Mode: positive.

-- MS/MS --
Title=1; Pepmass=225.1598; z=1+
225.1599  1000 precursor
207.1495  470 C12H19N2O+ (H2O lost)
208.1529  69
155.0704  65
181.0498  54
123.0807  35 C8H11O+ (C4H10N2O lost)
99.0441  30 C5H7O2+ (C7H14N2 lost)
179.1546  29 C11H19N2+ (CH2O2 lost)
149.0962  29 C10H13O+ (C2H8N2O lost)
95.0493  25 C6H7O+ (C6H14N2O lost)
73.0287  23 C3H5O2+ (C9H16N2 lost)
93.0700  23 C7H9+ (C5H12N2O2 lost)
140.0471  22
182.0816  21
209.0812  19
121.1014  19 C9H13+ (C3H8N2O2 lost)
Assignment: Likely formula C12H20N2O2 ([M+H]+, ion C12H21N2O2+). Observed at 2.4 min.

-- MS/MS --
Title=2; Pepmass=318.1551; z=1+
158.0449  1000 C6H8NO4+ (C8H16O3 lost)
204.0506  694 C7H10NO6+ (C7H14O lost)
186.0400  633 C7H8NO5+ (C7H16O2 lost)
114.0551  301 C5H8NO2+
156.0657  292 C7H10NO3+ (C7H14O4 lost)
84.0445  286 C4H6NO+
272.1494  223 C13H22NO5+ (CH2O2 lost)
68.0499  156 C4H6N+
318.1546  121 precursor
112.0394  116 C5H6NO2+
174.0764  105 C7H12NO4+ (C7H12O3 lost)
128.0708  103 C6H10NO2+ (C8H14O5 lost)
140.0346  96 C6H6NO3+ (C8H18O4 lost)
116.0708  92 C5H10NO2+
205.0543  80
158.1177  76 C8H16NO2+ (C6H8O5 lost)
84.0809  68 C5H10N+
86.0965  64 C5H12N+
159.0483  62
71.0859  59 C5H11+
265.1435  58
283.1541  58
Assignment: Likely formula C14H23NO7 ([M+H]+, ion C14H24NO7+). Observed at 2.4 min.

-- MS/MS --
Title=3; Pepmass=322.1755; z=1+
129.1025  1000 C6H13N2O+ (C10H11NO3 lost)
166.0865  422 C9H12NO2+ (C7H12N2O2 lost)
136.0760  403 C8H10NO+ (C8H14N2O3 lost)
120.0810  402 C8H10N+
124.0760  343 C7H10NO+ (C9H14N2O3 lost)
72.0811  288 C4H10N+
150.0552  268 C8H8NO2+ (C8H16N2O2 lost)
122.0603  190 C7H8NO+
157.0973  188 C7H13N2O2+ (C9H11NO2 lost)
142.0502  176 C6H8NO3+ (C10H16N2O lost)
84.0809  101 C5H10N+
137.0792  93
114.0551  90 C5H8NO2+
291.1343  75 C15H19N2O4+ (CH5N lost)
130.0868  74 C6H12NO2+ (C10H12N2O2 lost)
70.0654  67 C4H8N+
149.0963  60 C10H13O+ (C6H11N3O3 lost)
130.1058  52
269.1381  52
151.0584  48
168.0656  47 C8H10NO3+ (C8H14N2O lost)
111.0805  42 C7H11O+
Assignment: Likely formula C16H23N3O4 ([M+H]+, ion C16H24N3O4+). Observed at 2.5 min.

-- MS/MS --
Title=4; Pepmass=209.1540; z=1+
133.1015  1000 C10H13+ (C3H8O2 lost)
147.1171  823 C11H15+ (C2H6O2 lost)
153.0912  732 C9H13O2+ (C4H8 lost)
107.0857  525 C8H11+ (C5H10O2 lost)
99.0442  499 C5H7O2+ (C8H14 lost)
193.1228  469 C12H17O2+ (CH4 lost)
151.1119  398 C10H15O+ (C3H6O lost)
123.0807  378 C8H11O+ (C5H10O lost)
209.1541  375 precursor
71.0495  362 C4H7O+ (C9H14O lost)
93.0700  353 C7H9+ (C6H12O2 lost)
109.0650  334 C7H9O+ (C6H12O lost)
121.1014  324 C9H13+ (C4H8O2 lost)
148.0759  312
149.0964  304 C10H13O+ (C3H8O lost)
139.1121  289 C9H15O+ (C4H6O lost)
99.0805  274 C6H11O+ (C7H10O lost)
135.0808  247 C9H11O+ (C4H10O lost)
109.1014  242 C8H13+ (C5H8O2 lost)
131.0858  241 C10H11+ (C3H10O2 lost)
164.1071  241
192.1024  239
Assignment: The ion is C13H21O2+. Observed at 2.6 min.

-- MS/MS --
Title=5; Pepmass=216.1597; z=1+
216.1596  1000 precursor
180.1385  608 C11H18NO+ (2 H2O lost)
126.0916  370 C7H12NO+ (C4H10O2 lost)
83.0857  184 C6H11+ (C5H11NO3 lost)
141.0549  142
198.1493  123 C11H20NO2+ (H2O lost)
152.1436  123 C10H18N+ (CH2O2 + H2O lost)
55.0548  122 C4H7+ (C7H15NO3 lost)
95.0856  84 C7H11+ (C4H11NO3 lost)
137.1328  79 C10H17+ (CH5NO3 lost)
181.1419  70
95.0492  69 C6H7O+ (C5H15NO2 lost)
153.0912  56 C9H13O2+ (C2H9NO lost)
82.0653  51 C5H8N+ (C6H14O3 lost)
135.1171  37 C10H15+ (CH7NO3 lost)
81.0701  33 C6H9+ (C5H13NO3 lost)
125.0964  30 C8H13O+ (C3H9NO2 lost)
127.0949  29
107.0857  25 C8H11+ (C3H11NO3 lost)
93.0699  24 C7H9+ (C4H13NO3 lost)
Assignment: The ion is C11H22NO3+. Observed at 2.6 min.

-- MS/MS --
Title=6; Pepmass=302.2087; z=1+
143.1182  1000 C7H15N2O+ (C7H13NO3 lost)
86.0966  614 C5H12N+
267.1229  271
171.1130  219 C8H15N2O2+ (C6H13NO2 lost)
132.1022  146 C6H14NO2+ (C8H14N2O2 lost)
75.0556  110 C2H7N2O+
144.1214  96
125.0600  90 C7H9O2+ (C7H19N3O2 lost)
249.1122  80
99.0441  60 C5H7O2+
116.0707  55 C5H10NO2+ (C9H18N2O2 lost)
268.1265  45
256.1906  41
Assignment: Likely formula C14H27N3O4 ([M+H]+, ion C14H28N3O4+). Observed at 2.6 min.
Chance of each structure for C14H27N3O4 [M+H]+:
Gly-Ile-Ile, CCC(C)C(NC(=O)C(NC(=O)CN)C(C)CC)C(=O)O, p=0.07
Gly-Leu-Ile, CCC(C)C(NC(=O)C(CC(C)C)NC(=O)CN)C(=O)O, p=0.04
Gly-Ile-Leu, CCC(C)C(NC(=O)CN)C(=O)NC(CC(C)C)C(=O)O, p=0.03
something else, p=0.86

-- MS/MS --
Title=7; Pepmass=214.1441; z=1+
126.0916  1000 C7H12NO+ (C4H8O2 lost)
83.0857  322 C6H11+ (C5H9NO3 lost)
196.1336  161 C11H18NO2+ (H2O lost)
55.0548  159 C4H7+ (C7H13NO3 lost)
214.1441  123 precursor
127.0949  73
168.1021  71 C9H14NO2+ (C2H6O lost)
Assignment: The ion is C11H20NO3+. Observed at 2.7 min.

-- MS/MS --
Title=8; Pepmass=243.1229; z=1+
179.1069  1000 C11H15O2+ (CH2O2 + H2O lost)
119.0858  742 C9H11+ (C3H8O5 lost)
161.0962  552 C11H13O+ (CH6O4 lost)
165.0912  527 C10H13O2+ (C2H6O3 lost)
167.1068  501 C10H15O2+ (C2H4O3 lost)
123.0807  499 C8H11O+ (C4H8O4 lost)
149.0963  478 C10H13O+ (C2H6O4 lost)
125.0964  476 C8H13O+ (C4H6O4 lost)
209.1540  449
121.1014  426 C9H13+ (C3H6O5 lost)
207.1382  406
133.1014  366 C10H13+ (C2H6O5 lost)
101.0598  337 C5H9O2+ (C7H10O3 lost)
189.0912  336 C12H13O2+ (3 H2O lost)
109.1014  326 C8H13+ (C4H6O5 lost)
207.1020  325 C12H15O3+ (2 H2O lost)
151.1120  312 C10H15O+ (C2H4O4 lost)
135.0808  306 C9H11O+ (C3H8O4 lost)
107.0856  303 C8H11+ (C4H8O5 lost)
99.0442  284 C5H7O2+ (C7H12O3 lost)
137.0966  263 C9H13O+ (C3H6O4 lost)
71.0495  259 C4H7O+ (C8H12O4 lost)
Assignment: Likely formula C12H18O5 ([M+H]+, ion C12H19O5+). Observed at 2.7 min.

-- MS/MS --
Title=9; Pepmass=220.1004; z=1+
150.0586  1000 C5H12NO2S+ (C4H6O lost)
104.0530  845 C4H10NS+ (C5H8O3 lost)
133.0321  380 C5H9O2S+ (C4H9NO lost)
172.0970  359 C8H14NO3+ (CH4S lost)
56.0500  238 C3H6N+ (C6H12O3S lost)
71.0495  157 C4H7O+ (C5H11NO2S lost)
119.0494  127
178.1230  127
126.0917  112 C7H12NO+ (C2H6O2S lost)
162.0549  100
58.0657  95
174.0953  69 C8H16NOS+ (CH2O2 lost)
151.0620  55
102.0550  48 C4H8NO2+ (C5H10OS lost)
61.0111  47 C2H5S+ (C7H13NO3 lost)
120.9875  44
Assignment: Formula C9H17NO3S, ion [M+H]+. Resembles Met-C4:0 (C(CCSC)(NC(=O)CCC)C(=O)O) but not peak for peak; possibly an isomer. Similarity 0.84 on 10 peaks. Observed at 2.7 min.

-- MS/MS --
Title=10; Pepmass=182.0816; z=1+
164.0706  1000 C9H10NO2+ (H2O lost)
136.0760  782 C8H10NO+ (CH2O2 lost)
113.9639  503
141.9588  130
131.9745  108
165.0741  103
159.9692  89
137.0793  66
123.0806  63 C8H11O+ (CHNO2 lost)
72.9374  54
123.0442  46 C7H7O2+ (C2H5NO lost)
Assignment: Likely formula C9H11NO3 ([M+H]+, ion C9H12NO3+). Observed at 2.7 min.

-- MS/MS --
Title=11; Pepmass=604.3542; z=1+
89.0598  1000 C4H9O2+
133.0862  569 C6H13O3+
87.0442  442 C4H7O2+
84.0809  426
99.0441  279 C5H7O2+
70.0654  204
111.0441  192 C6H7O2+
155.0708  166 C8H11O3+
69.0340  141 C4H5O+
130.0869  108
177.1127  103 C8H17O4+
86.0967  95
83.0494  92 C5H7O+
137.0603  89 C8H9O2+
116.0708  86
347.1591  78
81.0339  78 C5H5O+
231.0477  75
173.0817  73 C8H13O4+
129.1027  70
193.9230  62
120.0810  53
Assignment: The ion is C26H54NO14+. Observed at 2.7 min.

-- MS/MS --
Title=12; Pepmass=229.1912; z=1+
145.1338  1000 C7H17N2O+ (C5H8O lost)
128.1072  423 C7H14NO+ (C5H11NO lost)
86.0965  413 C5H12N+ (C7H13NO2 lost)
229.1911  265 precursor
194.1180  155
187.1808  86 C10H23N2O+ (C2H2O lost)
170.1541  78 C10H20NO+ (C2H5NO lost)
146.1370  77
212.1283  64
126.0916  54
149.0962  45
Assignment: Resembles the [M+H]+ spectrum of a known compound (CCC(=O)NCCCCCNC(C)=O, m/z 201.1598); the precursor differs by +C2H4. So [M+H]+ of C12H24N2O2. The scaffold is a hypothesis. Observed at 2.7 min.

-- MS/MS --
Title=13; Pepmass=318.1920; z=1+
265.1436  1000 C15H21O4+ (2 H2O + NH3 lost)
99.0441  329 C5H7O2+
283.1544  260 C15H23O5+ (H2O + NH3 lost)
121.1014  231 C9H13+ (C6H15NO6 lost)
247.1329  224 C15H19O3+ (H9NO3 lost)
183.1019  203 C10H15O3+ (C5H13NO3 lost)
266.1468  172
101.0599  164 C5H9O2+
128.1072  134
85.0649  119 C5H9O+
93.0699  107 C7H9+
109.0650  102 C7H9O+
181.0861  96
118.0865  91
111.0806  89 C7H11O+
205.1226  77 C13H17O2+ (C2H11NO4 lost)
123.0806  75 C8H11O+ (C7H17NO5 lost)
137.0965  75 C9H13O+ (C6H15NO5 lost)
86.0965  73
225.1123  72 C12H17O4+ (C3H11NO2 lost)
167.1067  67 C10H15O2+ (C5H13NO4 lost)
141.0912  62 C8H13O2+ (C7H15NO4 lost)
Assignment: Likely formula C15H24O6 ([M+NH4]+, ion C15H28NO6+). Observed at 2.8 min.

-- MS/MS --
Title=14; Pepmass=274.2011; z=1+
86.0965  1000
239.1278  973
114.0916  861
72.0811  728
128.1071  695
153.0914  678
199.0970  642
221.1176  640
125.0964  595 C8H13O+ (C6H15NO3 lost)
181.0862  518
274.2016  475 precursor
143.1068  440 C8H15O2+ (C6H13NO2 lost)
183.1019  433
257.1388  428
99.0442  420 C5H7O2+ (C9H21NO2 lost)
95.0492  414 C6H7O+ (C8H21NO3 lost)
111.0806  369 C7H11O+ (C7H17NO3 lost)
95.0856  356 C7H11+ (C7H17NO4 lost)
132.1022  348
241.0894  340
107.0856  337 C8H11+ (C6H17NO4 lost)
109.0650  333 C7H9O+ (C7H19NO3 lost)
Assignment: The ion is C14H28NO4+. Observed at 2.8 min.

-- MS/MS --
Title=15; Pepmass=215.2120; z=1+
86.0966  1000 C5H12N+ (C7H15NO lost)
215.2120  776 precursor
198.1857  406 C12H24NO+ (NH3 lost)
103.1231  110 C5H15N2+ (C7H12O lost)
113.0962  96 C7H13O+ (C5H14N2 lost)
85.1014  70 C6H13+ (C6H14N2O lost)
199.1892  57
87.0999  52
95.0856  49 C7H11+ (C5H16N2O lost)
69.0702  49 C5H9+ (C7H18N2O lost)
81.0700  41 C6H9+ (C6H18N2O lost)
Assignment: Likely formula C12H26N2O ([M+H]+, ion C12H27N2O+). Observed at 2.8 min.

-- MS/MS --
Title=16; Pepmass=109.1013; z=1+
109.1014  1000 precursor
67.0546  987 C5H7+ (C3H6 lost)
81.0701  304 C6H9+ (C2H4 lost)
87.0042  189
105.0035  104
100.0244  80
55.0548  61 C4H7+ (C4H6 lost)
86.9928  56
79.0545  54 C6H7+ (C2H6 lost)
82.0653  50
68.0580  48
Assignment: The ion is C8H13+. Observed at 2.9 min.

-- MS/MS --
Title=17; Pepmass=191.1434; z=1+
133.1015  1000 C10H13+ (C3H6O lost)
191.1434  886 precursor
173.1327  605 C13H17+ (H2O lost)
135.0807  589 C9H11O+ (C4H8 lost)
131.0858  413 C10H11+ (C3H8O lost)
128.0195  364
109.1014  313 C8H13+ (C5H6O lost)
105.0700  278 C8H9+ (C5H10O lost)
149.1328  228 C11H17+ (C2H2O lost)
119.0858  213 C9H11+ (C4H8O lost)
69.0703  195 C5H9+ (C8H10O lost)
107.0857  184 C8H11+ (C5H8O lost)
149.0963  174 C10H13O+ (C3H6 lost)
147.1171  172 C11H15+ (C2H4O lost)
121.1015  164 C9H13+ (C4H6O lost)
133.0650  141 C9H9O+ (C4H10 lost)
105.9632  136
83.0858  134 C6H11+ (C7H8O lost)
145.1013  133 C11H13+ (C2H6O lost)
109.0651  133 C7H9O+ (C6H10 lost)
93.0699  113 C7H9+ (C6H10O lost)
97.0649  107 C6H9O+ (C7H10 lost)
Assignment: The ion is C13H19O+. Observed at 2.9 min.

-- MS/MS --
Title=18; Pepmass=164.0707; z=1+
136.0761  1000 C8H10NO+ (CO lost)
164.0707  290 precursor
89.0598  141
57.0704  139
137.0794  84
55.0548  69 C4H7+ (C5H3NO2 lost)
Assignment: The ion is C9H10NO2+. Observed at 2.9 min.

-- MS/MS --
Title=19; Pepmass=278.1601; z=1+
197.1177  1000 C11H17O3+ (CH7NO3 lost)
215.1280  718 C11H19O4+ (CH5NO2 lost)
227.1281  296
125.0964  262 C8H13O+ (C4H11NO5 lost)
189.1126  250 C9H17O4+ (C3H7NO2 lost)
245.1386  219
171.1018  205 C9H15O3+ (C3H9NO3 lost)
225.1122  178 C12H17O4+ (2 H2O + NH3 lost)
97.1013  174 C7H13+ (C5H11NO6 lost)
243.1229  123 C12H19O5+ (H2O + NH3 lost)
179.1070  121 C11H15O2+ (CH9NO4 lost)
198.1209  111
153.0913  110 C9H13O2+ (C3H11NO4 lost)
107.0857  108 C8H11+ (C4H13NO6 lost)
151.1119  93 C10H15O+ (C2H9NO5 lost)
216.1312  83
133.1014  82 C10H13+ (C2H11NO6 lost)
135.0808  74 C9H11O+ (C3H13NO5 lost)
127.1120  71 C8H15O+ (C4H9NO5 lost)
86.0965  64
81.0701  56 C6H9+ (C6H15NO6 lost)
207.1019  56 C12H15O3+ (H9NO3 lost)
Assignment: Likely formula C12H20O6 ([M+NH4]+, ion C12H24NO6+). Observed at 2.9 min.
Chance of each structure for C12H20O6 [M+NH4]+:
O=C(O)CCCCCCCC(=O)CC(O)C(=O)O (in silico), p=0.14
8-[(2S,4S)-2,4-dihydroxy-3-oxooxolan-2-yl]octanoic acid, O=C(O)CCCCCCCC1(O)OCC(O)C1=O, p=0.09
something else, p=0.77

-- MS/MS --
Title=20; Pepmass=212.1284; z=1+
194.1181  1000 C11H16NO2+ (H2O lost)
167.1068  796 C10H15O2+ (CH3NO lost)
126.0916  320 C7H12NO+ (C4H6O2 lost)
166.1227  229 C10H16NO+ (CH2O2 lost)
83.0857  211 C6H11+ (C5H7NO3 lost)
212.1284  208 precursor
139.1121  197 C9H15O+ (C2H3NO2 lost)
138.1281  157 C9H16N+ (C2H2O3 lost)
55.0547  154 C4H7+ (C7H11NO3 lost)
149.0963  149 C10H13O+ (CH5NO2 lost)
195.1384  145
121.1014  144 C9H13+ (C2H5NO3 lost)
107.0856  140 C8H11+ (C3H7NO3 lost)
93.0700  135 C7H9+ (C4H9NO3 lost)
195.1217  135
152.1073  124 C9H14NO+ (C2H4O2 lost)
133.1014  105 C10H13+ (CH5NO3 lost)
95.0857  103 C7H11+ (C4H7NO3 lost)
81.0337  103 C5H5O+ (C6H13NO2 lost)
86.0602  98 C4H8NO+ (C7H10O2 lost)
97.0649  91 C6H9O+ (C5H9NO2 lost)
67.0546  85 C5H7+ (C6H11NO3 lost)
Assignment: The ion is C11H18NO3+. Observed at 2.9 min.

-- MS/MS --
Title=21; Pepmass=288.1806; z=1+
174.0764  1000 C7H12NO4+ (C7H14O lost)
128.0708  746 C6H10NO2+ (C8H16O3 lost)
88.0394  478 C3H6NO2+
186.1280  399 C13H16N+ (CH10O5 lost)
243.1493  395
242.1752  343 C13H24NO3+ (CH2O2 lost)
144.1022  305 C7H14NO2+ (C7H12O3 lost)
98.0965  211 C6H12N+ (C8H14O5 lost)
253.1437  209 C14H21O4+ (H2O + NH3 lost)
271.1440  202
130.0654  186 C9H8N+ (C5H18O5 lost)
100.0758  180 C5H10NO+ (C9H16O4 lost)
82.0653  180 C5H8N+
146.0815  141 C6H12NO3+ (C8H14O2 lost)
288.1804  114 precursor
235.1332  92 C14H19O3+ (2 H2O + NH3 lost)
107.0857  86 C8H11+ (C6H15NO5 lost)
209.1176  79 C12H17O3+ (C2H9NO2 lost)
167.1071  76 C10H15O2+ (C4H11NO3 lost)
99.0805  65 C6H11O+ (C8H15NO4 lost)
175.0803  65
207.1384  61 C13H19O2+ (CH7NO3 lost)
Assignment: Likely formula C14H25NO5 ([M+H]+, ion C14H26NO5+). Observed at 3.0 min.

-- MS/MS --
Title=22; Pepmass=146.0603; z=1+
118.0653  1000 C8H8N+ (CO lost)
146.0603  435 precursor
123.9646  324
119.0687  91
105.9540  74
64.9276  50
100.1122  46
Assignment: The ion is C9H8NO+. Observed at 3.0 min.

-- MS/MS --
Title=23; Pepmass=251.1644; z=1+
133.1015  1000 C10H13+ (C5H10O3 lost)
215.1280  832
151.1120  789 C10H15O+ (C5H8O2 lost)
169.1225  786 C10H17O2+ (C5H6O lost)
251.1642  629 precursor
93.0700  619 C7H9+ (C8H14O3 lost)
125.0964  377 C8H13O+ (C7H10O2 lost)
123.0806  358 C8H11O+ (C7H12O2 lost)
233.1539  328 C15H21O2+ (H2O lost)
85.0649  312 C5H9O+ (C10H14O2 lost)
111.0806  285 C7H11O+ (C8H12O2 lost)
197.1178  281 C11H17O3+ (C4H6 lost)
99.0441  260 C5H7O2+ (C10H16O lost)
175.1121  251 C12H15O+ (C3H8O2 lost)
101.0599  246 C5H9O2+ (C10H14O lost)
179.1070  229 C11H15O2+ (C4H8O lost)
109.1014  219 C8H13+ (C7H10O3 lost)
216.1313  218
107.0856  216 C8H11+ (C7H12O3 lost)
145.1014  195 C11H13+ (C4H10O3 lost)
147.1173  191 C11H15+ (C4H8O3 lost)
109.0650  172 C7H9O+ (C8H14O2 lost)
Assignment: The ion is C15H23O3+. Observed at 3.0 min.

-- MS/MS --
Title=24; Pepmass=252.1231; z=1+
192.1022  1000 C11H14NO2+ (C2H4O2 lost)
229.0923  415
247.1026  205
234.1124  125 C13H16NO3+ (H2O lost)
193.1059  119
249.0910  116
211.0818  112
147.1171  94 C11H15+ (C2H3NO4 lost)
235.1328  93
137.0965  88 C9H13O+ (C4H5NO3 lost)
230.0941  85
107.0856  80 C8H11+ (C5H7NO4 lost)
148.0759  75 C9H10NO+ (C4H8O3 lost)
93.0700  70 C7H9+ (C6H9NO4 lost)
123.0807  70 C8H11O+ (C5H7NO3 lost)
81.0701  68 C6H9+ (C7H9NO4 lost)
125.0965  65 C8H13O+ (C5H5NO3 lost)
175.1121  63 C12H15O+ (CH3NO3 lost)
133.1015  59 C10H13+ (C3H5NO4 lost)
145.1016  57 C11H13+ (C2H5NO4 lost)
99.0441  54 C5H7O2+ (C8H11NO2 lost)
95.0857  52 C7H11+ (C6H7NO4 lost)
Assignment: The ion is C13H18NO4+. Observed at 3.1 min.

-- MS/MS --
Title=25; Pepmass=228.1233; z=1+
182.1180  1000 C10H16NO2+ (CH2O2 lost)
114.0552  551 C5H8NO2+ (C6H10O2 lost)
183.1214  115
126.0553  85 C6H8NO2+ (C5H10O2 lost)
69.0702  69 C5H9+ (C6H9NO4 lost)
Assignment: Likely formula C11H17NO4 ([M+H]+, ion C11H18NO4+). Observed at 3.1 min.
Chance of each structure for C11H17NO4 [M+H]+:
2-(2,6-dioxopiperidin-1-yl)-4-methylpentanoic acid, CC(C)CC(C(=O)O)N1C(=O)CCCC1=O, p=0.14
2-(2,6-dioxopiperidin-1-yl)-3-methylpentanoic acid, CCC(C)C(C(=O)O)N1C(=O)CCCC1=O, p=0.14
2-(2,6-dioxopiperidin-1-yl)hexanoic acid, CCCCC(C(=O)O)N1C(=O)CCCC1=O, p=0.08
something else, p=0.64

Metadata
Species: Homo sapiens
Instrument: Q Exactive
Study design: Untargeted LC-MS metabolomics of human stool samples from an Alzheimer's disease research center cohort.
This injection: material: stool
Title: U19 Stanford ADRC Samples
Keywords: metabolomics, stool samples
